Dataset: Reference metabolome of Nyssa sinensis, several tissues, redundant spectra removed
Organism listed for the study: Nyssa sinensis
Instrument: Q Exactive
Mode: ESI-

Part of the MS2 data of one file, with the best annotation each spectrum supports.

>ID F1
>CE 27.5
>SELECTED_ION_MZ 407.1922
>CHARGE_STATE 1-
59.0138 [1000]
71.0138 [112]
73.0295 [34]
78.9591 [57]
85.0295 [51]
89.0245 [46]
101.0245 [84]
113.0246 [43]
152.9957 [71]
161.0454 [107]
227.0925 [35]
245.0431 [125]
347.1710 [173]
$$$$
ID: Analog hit: 2-(hydroxymethyl)-6-[[(1R,4S)-2,2,4-trimethyl-3-oxabicyclo[2.2.2]octan-5-yl]oxy]oxane-3,4,5-triol | CC1(C)OC2(C)CCC1CC2OC1OC(CO)C(O)C(O)C1O | [M+CH3COO]- | delta +15.9949 | +O. 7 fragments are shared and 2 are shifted. That gives C16H28O8 ([M+CH3COO]-). Suggests an extra oxygen (hydroxylated or oxidized form). Treat the relationship as a lead only.
Peaks: 347.1710: C16H27O8- loss of C2H4O2 | 161.0454: C6H9O5- | 113.0246: C5H5O3- | 101.0245: C4H5O3- | 89.0245: C3H5O3- | 85.0295: C4H5O2- | 73.0295: C3H5O2- | 71.0138: C3H3O2- | 59.0138: C2H3O2-

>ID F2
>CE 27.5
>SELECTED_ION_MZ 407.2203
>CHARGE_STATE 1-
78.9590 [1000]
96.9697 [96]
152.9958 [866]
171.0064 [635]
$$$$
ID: [M-H]- of LPA 16:1, C19H37O7P. Estimated probability 0.97.
Peaks: 171.0064: C3H8O6P- | 152.9958: C3H6O5P- | 96.9697: H2O4P- | 78.9590: O3P-

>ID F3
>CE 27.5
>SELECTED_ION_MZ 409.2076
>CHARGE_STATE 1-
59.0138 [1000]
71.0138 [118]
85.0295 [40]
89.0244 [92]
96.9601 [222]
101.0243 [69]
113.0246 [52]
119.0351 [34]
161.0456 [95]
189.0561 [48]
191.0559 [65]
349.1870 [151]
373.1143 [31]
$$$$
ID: Composition C18H33O10-; not identified further. Estimated probability 0.99.
Peaks: 349.1870: C16H29O8- loss of C2H4O2 | 191.0559: C7H11O6- | 189.0561: C11H9O3- | 161.0456: C6H9O5- | 113.0246: C5H5O3- | 101.0243: C4H5O3- | 89.0244: C3H5O3- | 85.0295: C4H5O2- | 71.0138: C3H3O2- | 59.0138: C2H3O2-

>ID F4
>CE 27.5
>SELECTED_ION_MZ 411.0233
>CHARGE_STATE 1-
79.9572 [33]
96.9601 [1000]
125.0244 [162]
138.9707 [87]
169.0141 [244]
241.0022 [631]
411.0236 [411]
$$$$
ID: Composition C13H15O13S-; not identified further. Estimated probability 1.00.
Peaks: 411.0236: precursor | 241.0022: C6H9O8S- | 169.0141: C7H5O5- | 138.9707: C2H3O5S- | 125.0244: C6H5O3- | 96.9601: HO4S-

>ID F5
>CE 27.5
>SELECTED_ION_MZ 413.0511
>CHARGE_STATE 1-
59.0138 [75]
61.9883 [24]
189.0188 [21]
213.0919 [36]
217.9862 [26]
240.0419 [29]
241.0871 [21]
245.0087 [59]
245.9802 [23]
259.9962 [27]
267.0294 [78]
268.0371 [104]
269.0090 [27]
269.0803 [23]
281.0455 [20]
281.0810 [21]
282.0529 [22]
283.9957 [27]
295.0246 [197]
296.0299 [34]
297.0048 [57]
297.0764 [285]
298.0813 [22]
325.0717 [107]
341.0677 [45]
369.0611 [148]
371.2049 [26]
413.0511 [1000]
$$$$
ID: Ion C20H13O10-, likely [M-H]- of C20H14O10; structure open. Estimated probability 0.99.
Peaks: 413.0511: precursor | 369.0611: C19H13O8- loss of CO2 | 341.0677: C18H13O7- loss of C2O3 | 325.0717: C18H13O6- loss of C2O4 | 297.0764: C17H13O5- | 281.0455: C16H9O5- | 59.0138: C2H3O2-

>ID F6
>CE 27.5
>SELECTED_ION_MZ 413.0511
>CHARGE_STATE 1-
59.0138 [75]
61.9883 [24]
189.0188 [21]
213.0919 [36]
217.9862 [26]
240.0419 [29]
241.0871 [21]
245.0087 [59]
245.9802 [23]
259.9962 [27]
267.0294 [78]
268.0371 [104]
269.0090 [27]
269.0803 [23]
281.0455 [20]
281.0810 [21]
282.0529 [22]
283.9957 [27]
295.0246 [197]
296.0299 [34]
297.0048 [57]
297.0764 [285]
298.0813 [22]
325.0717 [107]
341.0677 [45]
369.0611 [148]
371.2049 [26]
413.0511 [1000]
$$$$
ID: Ion C20H13O10-, likely [M-H]- of C20H14O10; structure open. Estimated probability 0.99.
Peaks: 413.0511: precursor | 369.0611: C19H13O8- loss of CO2 | 341.0677: C18H13O7- loss of C2O3 | 325.0717: C18H13O6- loss of C2O4 | 297.0764: C17H13O5- | 281.0455: C16H9O5- | 59.0138: C2H3O2-

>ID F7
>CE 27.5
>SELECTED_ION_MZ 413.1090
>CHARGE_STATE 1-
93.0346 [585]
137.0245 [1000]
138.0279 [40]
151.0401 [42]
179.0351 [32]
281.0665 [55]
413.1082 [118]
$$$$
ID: Ion C18H21O11-, likely [M-H]- of C18H22O11; structure open. Estimated probability 0.89.
Peaks: 413.1082: precursor | 281.0665: C13H13O7- | 151.0401: C8H7O3- | 137.0245: C7H5O3- | 93.0346: C6H5O-

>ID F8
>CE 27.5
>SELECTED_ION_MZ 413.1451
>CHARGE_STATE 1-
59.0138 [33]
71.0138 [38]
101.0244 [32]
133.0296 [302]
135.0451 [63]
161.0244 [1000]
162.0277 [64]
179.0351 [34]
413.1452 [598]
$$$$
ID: Ion C19H25O10-, likely [M-H]- of C19H26O10; structure open. Class: Fatty Acyls. Estimated probability 1.00.
Peaks: 413.1452: precursor | 161.0244: C9H5O3- | 135.0451: C8H7O2- | 133.0296: C8H5O2-
Chance of each structure for C19H26O10 [M-H]-: CC(CCO)OC1OC(COC(=O)C=Cc2ccc(O)c(O)c2)C(O)C(O)C1O (in silico) 0.06 | CC(O)C(C)OC1OC(COC(=O)C=Cc2ccc(O)c(O)c2)C(O)C(O)C1O (in silico) 0.05 | other 0.89

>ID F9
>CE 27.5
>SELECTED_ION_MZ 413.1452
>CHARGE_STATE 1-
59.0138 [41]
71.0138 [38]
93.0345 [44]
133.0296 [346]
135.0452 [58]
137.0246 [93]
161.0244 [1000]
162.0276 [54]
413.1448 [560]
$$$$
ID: Ion C19H25O10-, likely [M-H]- of C19H26O10; structure open. Class: Fatty Acyls. Estimated probability 0.99.
Peaks: 413.1448: precursor | 161.0244: C9H5O3- | 137.0246: C7H5O3- | 135.0452: C8H7O2- | 133.0296: C8H5O2- | 93.0345: C6H5O- | 59.0138: C2H3O2-
Chance of each structure for C19H26O10 [M-H]-: CC(CCO)OC1OC(COC(=O)C=Cc2ccc(O)c(O)c2)C(O)C(O)C1O (in silico) 0.06 | CC(O)C(C)OC1OC(COC(=O)C=Cc2ccc(O)c(O)c2)C(O)C(O)C1O (in silico) 0.05 | other 0.89

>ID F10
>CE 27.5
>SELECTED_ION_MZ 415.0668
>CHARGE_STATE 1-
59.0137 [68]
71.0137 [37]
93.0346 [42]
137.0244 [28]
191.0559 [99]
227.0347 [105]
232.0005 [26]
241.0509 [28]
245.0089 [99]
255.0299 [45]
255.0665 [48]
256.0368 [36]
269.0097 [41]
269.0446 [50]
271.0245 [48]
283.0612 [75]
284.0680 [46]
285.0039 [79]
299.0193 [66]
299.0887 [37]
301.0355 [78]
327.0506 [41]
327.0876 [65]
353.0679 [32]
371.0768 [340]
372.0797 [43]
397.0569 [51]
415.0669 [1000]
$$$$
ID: Ion C20H15O10-, likely [M-H]- of C20H16O10; structure open. Estimated probability 0.96.
Peaks: 415.0669: precursor | 397.0569: C20H13O9- loss of H2O | 371.0768: C19H15O8- loss of CO2 | 353.0679: C19H13O7- loss of CH2O3 | 327.0876: C18H15O6- loss of C2O4 | 327.0506: C17H11O7- loss of C3H4O3 | 301.0355: C15H9O7- | 283.0612: C16H11O5- | 255.0665: C15H11O4- | 241.0509: C14H9O4- | 227.0347: C13H7O4- | 137.0244: C7H5O3- | 93.0346: C6H5O- | 71.0137: C3H3O2- | 59.0137: C2H3O2-

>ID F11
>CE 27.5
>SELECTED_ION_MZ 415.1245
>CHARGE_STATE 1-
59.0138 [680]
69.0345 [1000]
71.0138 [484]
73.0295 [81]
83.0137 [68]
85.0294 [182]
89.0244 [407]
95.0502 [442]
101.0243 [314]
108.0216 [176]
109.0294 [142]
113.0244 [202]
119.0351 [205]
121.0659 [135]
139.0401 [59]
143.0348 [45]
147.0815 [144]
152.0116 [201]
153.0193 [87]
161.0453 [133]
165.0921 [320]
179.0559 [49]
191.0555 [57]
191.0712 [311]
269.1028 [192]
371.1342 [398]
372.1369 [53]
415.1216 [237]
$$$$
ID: Level 3: related to the [M-H]- ion of Secologanoside 7-methyl ester, C=CC1C(OC2OC(CO)C(O)C(O)C2O)OC=C(C(=O)O)C1CC(=O)O, with +C2H2 (+26.0157 Da). (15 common, 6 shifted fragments) Formula C18H24O11, [M-H]-. The scaffold is a hypothesis.
Peaks: 415.1216: precursor | 371.1342: C17H23O9- loss of CO2 | 191.0712: C11H11O3- | 179.0559: C6H11O6- | 165.0921: C10H13O2- | 161.0453: C6H9O5- | 147.0815: C10H11O- | 143.0348: C6H7O4- | 139.0401: C7H7O3- | 121.0659: C8H9O- | 119.0351: C4H7O4- | 113.0244: C5H5O3- | 109.0294: C6H5O2- | 101.0243: C4H5O3- | 95.0502: C6H7O- | 89.0244: C3H5O3- | 85.0294: C4H5O2- | 83.0137: C4H3O2- | 73.0295: C3H5O2- | 71.0138: C3H3O2- | 69.0345: C4H5O- | 59.0138: C2H3O2-

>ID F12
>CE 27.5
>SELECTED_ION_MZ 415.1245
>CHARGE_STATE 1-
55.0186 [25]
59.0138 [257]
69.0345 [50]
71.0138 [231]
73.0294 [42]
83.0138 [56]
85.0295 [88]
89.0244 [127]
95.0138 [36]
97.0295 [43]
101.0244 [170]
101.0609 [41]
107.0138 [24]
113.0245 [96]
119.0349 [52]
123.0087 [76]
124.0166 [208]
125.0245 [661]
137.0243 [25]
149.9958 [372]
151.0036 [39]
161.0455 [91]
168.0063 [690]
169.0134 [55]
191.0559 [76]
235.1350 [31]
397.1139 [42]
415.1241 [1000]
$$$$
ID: Ion C18H23O11-, likely [M-H]- of C18H24O11; structure open. Estimated probability 1.00.
Peaks: 415.1241: precursor | 397.1139: C18H21O10- loss of H2O | 235.1350: C14H19O3- | 191.0559: C7H11O6- | 168.0063: C7H4O5-• | 161.0455: C6H9O5- | 125.0245: C6H5O3- | 124.0166: C6H4O3-• | 119.0349: C4H7O4- | 113.0245: C5H5O3- | 101.0609: C5H9O2- | 101.0244: C4H5O3- | 97.0295: C5H5O2- | 95.0138: C5H3O2- | 89.0244: C3H5O3- | 85.0295: C4H5O2- | 83.0138: C4H3O2- | 73.0294: C3H5O2- | 71.0138: C3H3O2- | 69.0345: C4H5O- | 59.0138: C2H3O2-

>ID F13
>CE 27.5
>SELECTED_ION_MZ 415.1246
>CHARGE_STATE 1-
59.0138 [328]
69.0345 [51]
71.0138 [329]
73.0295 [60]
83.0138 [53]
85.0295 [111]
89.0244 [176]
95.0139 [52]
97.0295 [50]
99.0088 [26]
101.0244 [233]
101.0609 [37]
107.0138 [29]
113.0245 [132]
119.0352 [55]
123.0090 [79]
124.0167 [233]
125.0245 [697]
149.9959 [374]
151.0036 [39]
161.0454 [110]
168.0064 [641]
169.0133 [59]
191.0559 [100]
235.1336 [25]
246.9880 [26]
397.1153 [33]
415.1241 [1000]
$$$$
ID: Ion C18H23O11-, likely [M-H]- of C18H24O11; structure open. Estimated probability 0.99.
Peaks: 415.1241: precursor | 397.1153: C18H21O10- loss of H2O | 191.0559: C7H11O6- | 168.0064: C7H4O5-• | 161.0454: C6H9O5- | 125.0245: C6H5O3- | 124.0167: C6H4O3-• | 119.0352: C4H7O4- | 113.0245: C5H5O3- | 101.0609: C5H9O2- | 101.0244: C4H5O3- | 97.0295: C5H5O2- | 95.0139: C5H3O2- | 89.0244: C3H5O3- | 85.0295: C4H5O2- | 83.0138: C4H3O2- | 73.0295: C3H5O2- | 71.0138: C3H3O2- | 69.0345: C4H5O- | 59.0138: C2H3O2-

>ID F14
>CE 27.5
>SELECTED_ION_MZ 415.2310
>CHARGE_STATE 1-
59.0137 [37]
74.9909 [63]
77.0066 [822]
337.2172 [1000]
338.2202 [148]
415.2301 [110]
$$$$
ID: Composition C25H35O3S-; not identified further. Estimated probability 0.92.
Peaks: 415.2301: precursor | 337.2172: C23H29O2- loss of C2H6OS | 77.0066: C2H5OS- | 74.9909: C2H3OS-

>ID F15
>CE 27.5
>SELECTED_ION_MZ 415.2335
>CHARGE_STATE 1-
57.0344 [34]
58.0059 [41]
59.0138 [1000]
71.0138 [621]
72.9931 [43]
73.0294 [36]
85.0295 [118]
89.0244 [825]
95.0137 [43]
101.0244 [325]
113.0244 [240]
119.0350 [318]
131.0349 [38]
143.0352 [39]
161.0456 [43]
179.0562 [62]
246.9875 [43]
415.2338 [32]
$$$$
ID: Ion C21H35O8-, likely [M-H]- of C21H36O8; structure open. Class: Prenol lipids. Estimated probability 0.96.
Peaks: 415.2338: precursor | 179.0562: C6H11O6- | 161.0456: C6H9O5- | 119.0350: C4H7O4- | 113.0244: C5H5O3- | 101.0244: C4H5O3- | 95.0137: C5H3O2- | 89.0244: C3H5O3- | 85.0295: C4H5O2- | 72.9931: C2HO3- | 71.0138: C3H3O2- | 59.0138: C2H3O2-

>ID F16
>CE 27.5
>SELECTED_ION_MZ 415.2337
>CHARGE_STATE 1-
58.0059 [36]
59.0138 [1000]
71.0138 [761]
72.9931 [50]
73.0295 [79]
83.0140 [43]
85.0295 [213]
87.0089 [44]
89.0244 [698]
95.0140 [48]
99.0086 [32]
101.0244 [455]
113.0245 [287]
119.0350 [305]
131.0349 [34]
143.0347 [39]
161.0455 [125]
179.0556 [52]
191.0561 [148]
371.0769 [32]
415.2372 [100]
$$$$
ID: Composition C21H35O8-; not identified further. Class: Prenol lipids. Estimated probability 1.00.
Peaks: 415.2372: precursor | 191.0561: C7H11O6- | 179.0556: C6H11O6- | 161.0455: C6H9O5- | 119.0350: C4H7O4- | 113.0245: C5H5O3- | 101.0244: C4H5O3- | 95.0140: C5H3O2- | 89.0244: C3H5O3- | 87.0089: C3H3O3- | 85.0295: C4H5O2- | 83.0140: C4H3O2- | 73.0295: C3H5O2- | 72.9931: C2HO3- | 71.0138: C3H3O2- | 59.0138: C2H3O2-

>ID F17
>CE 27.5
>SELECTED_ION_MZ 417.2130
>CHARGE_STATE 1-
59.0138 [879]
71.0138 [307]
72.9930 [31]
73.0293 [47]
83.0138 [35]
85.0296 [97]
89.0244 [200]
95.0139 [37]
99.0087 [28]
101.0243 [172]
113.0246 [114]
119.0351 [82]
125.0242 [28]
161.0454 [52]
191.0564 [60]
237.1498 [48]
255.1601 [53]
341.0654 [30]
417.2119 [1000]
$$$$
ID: Ion C20H33O9-, likely [M-H]- of C20H34O9; structure open. Estimated probability 0.97.
Peaks: 417.2119: precursor | 255.1601: C14H23O4- | 237.1498: C14H21O3- | 191.0564: C7H11O6- | 161.0454: C6H9O5- | 119.0351: C4H7O4- | 113.0246: C5H5O3- | 101.0243: C4H5O3- | 95.0139: C5H3O2- | 89.0244: C3H5O3- | 85.0296: C4H5O2- | 73.0293: C3H5O2- | 71.0138: C3H3O2- | 59.0138: C2H3O2-

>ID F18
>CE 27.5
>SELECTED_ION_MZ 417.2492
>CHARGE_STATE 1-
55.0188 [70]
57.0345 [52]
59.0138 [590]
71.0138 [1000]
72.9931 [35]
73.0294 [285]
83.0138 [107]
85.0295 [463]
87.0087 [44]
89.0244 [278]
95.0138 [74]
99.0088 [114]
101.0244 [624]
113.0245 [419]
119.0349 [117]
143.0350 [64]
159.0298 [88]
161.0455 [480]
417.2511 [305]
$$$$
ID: Composition C21H37O8-; not identified further. Class: Prenol lipids. Estimated probability 1.00.
Peaks: 417.2511: precursor | 161.0455: C6H9O5- | 159.0298: C6H7O5- | 143.0350: C6H7O4- | 119.0349: C4H7O4- | 113.0245: C5H5O3- | 101.0244: C4H5O3- | 99.0088: C4H3O3- | 95.0138: C5H3O2- | 89.0244: C3H5O3- | 87.0087: C3H3O3- | 85.0295: C4H5O2- | 83.0138: C4H3O2- | 73.0294: C3H5O2- | 71.0138: C3H3O2- | 59.0138: C2H3O2- | 57.0345: C3H5O- | 55.0188: C3H3O-

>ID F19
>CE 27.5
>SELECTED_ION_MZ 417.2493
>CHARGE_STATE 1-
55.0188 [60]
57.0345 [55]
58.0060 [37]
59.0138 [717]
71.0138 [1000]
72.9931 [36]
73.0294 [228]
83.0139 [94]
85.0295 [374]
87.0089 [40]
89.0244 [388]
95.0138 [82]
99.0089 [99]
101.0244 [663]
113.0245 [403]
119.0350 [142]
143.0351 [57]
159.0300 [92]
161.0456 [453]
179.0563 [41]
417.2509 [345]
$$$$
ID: Composition C21H37O8-; not identified further. Class: Prenol lipids. Estimated probability 1.00.
Peaks: 417.2509: precursor | 179.0563: C6H11O6- | 161.0456: C6H9O5- | 159.0300: C6H7O5- | 143.0351: C6H7O4- | 119.0350: C4H7O4- | 113.0245: C5H5O3- | 101.0244: C4H5O3- | 99.0089: C4H3O3- | 95.0138: C5H3O2- | 89.0244: C3H5O3- | 87.0089: C3H3O3- | 85.0295: C4H5O2- | 83.0139: C4H3O2- | 73.0294: C3H5O2- | 71.0138: C3H3O2- | 59.0138: C2H3O2- | 57.0345: C3H5O- | 55.0188: C3H3O-

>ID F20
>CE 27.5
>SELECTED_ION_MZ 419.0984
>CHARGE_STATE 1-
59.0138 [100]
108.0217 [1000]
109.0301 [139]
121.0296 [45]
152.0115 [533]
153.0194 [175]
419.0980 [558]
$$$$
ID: Ion C20H19O10-, likely [M-H]- of C20H20O10; structure open. Class: Organooxygen compounds. Estimated probability 1.00.
Peaks: 419.0980: precursor | 153.0194: C7H5O4- | 152.0115: C7H4O4-• | 121.0296: C7H5O2- | 109.0301: C6H5O2- | 108.0217: C6H4O2-• | 59.0138: C2H3O2-
Chance of each structure for C20H20O10 [M-H]-: O=C(OCC1OC(Oc2ccc(O)c(C(=O)O)c2)C(O)C(O)C1O)c1ccccc1 0.47 | other 0.53

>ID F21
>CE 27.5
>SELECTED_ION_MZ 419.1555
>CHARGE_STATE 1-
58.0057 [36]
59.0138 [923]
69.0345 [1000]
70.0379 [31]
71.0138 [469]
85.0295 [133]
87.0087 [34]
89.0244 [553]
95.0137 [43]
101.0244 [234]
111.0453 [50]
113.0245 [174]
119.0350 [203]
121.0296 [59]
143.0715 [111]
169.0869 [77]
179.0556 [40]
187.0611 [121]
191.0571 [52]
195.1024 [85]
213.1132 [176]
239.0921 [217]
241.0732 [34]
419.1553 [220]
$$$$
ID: Level 3: related to the [M-H]- ion of Secologanoside 7-methyl ester, C=CC1C(OC2OC(CO)C(O)C(O)C2O)OC=C(C(=O)O)C1CC(=O)O, with +C2H6 (+30.0470 Da). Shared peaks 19, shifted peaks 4. That gives C18H28O11 ([M-H]-). Treat the relationship as a lead only.
Peaks: 419.1553: precursor | 239.0921: C12H15O5- | 213.1132: C11H17O4- | 195.1024: C11H15O3- | 179.0556: C6H11O6- | 169.0869: C9H13O3- | 143.0715: C7H11O3- | 121.0296: C7H5O2- | 119.0350: C4H7O4- | 113.0245: C5H5O3- | 111.0453: C6H7O2- | 101.0244: C4H5O3- | 95.0137: C5H3O2- | 89.0244: C3H5O3- | 87.0087: C3H3O3- | 85.0295: C4H5O2- | 71.0138: C3H3O2- | 69.0345: C4H5O- | 59.0138: C2H3O2-

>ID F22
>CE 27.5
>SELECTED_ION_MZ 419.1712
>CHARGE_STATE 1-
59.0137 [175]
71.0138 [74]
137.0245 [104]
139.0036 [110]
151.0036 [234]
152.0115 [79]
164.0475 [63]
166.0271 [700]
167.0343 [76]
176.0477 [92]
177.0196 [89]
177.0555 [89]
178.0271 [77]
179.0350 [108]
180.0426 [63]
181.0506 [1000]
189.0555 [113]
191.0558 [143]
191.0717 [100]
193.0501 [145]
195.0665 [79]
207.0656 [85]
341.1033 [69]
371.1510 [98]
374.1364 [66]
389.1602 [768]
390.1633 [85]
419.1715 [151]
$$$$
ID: Ion C22H27O8-, likely [M-H]- of C22H28O8; structure open. Estimated probability 0.99.
Peaks: 419.1715: precursor | 389.1602: C21H25O7- loss of CH2O | 371.1510: C21H23O6- loss of CH4O2 | 341.1033: C19H17O6- loss of C3H10O2 | 195.0665: C10H11O4- | 193.0501: C10H9O4- | 191.0717: C11H11O3- | 191.0558: C7H11O6- | 189.0555: C11H9O3- | 181.0506: C9H9O4- | 179.0350: C9H7O4- | 177.0555: C10H9O3- | 177.0196: C9H5O4- | 166.0271: C8H6O4-• | 137.0245: C7H5O3- | 71.0138: C3H3O2- | 59.0137: C2H3O2-
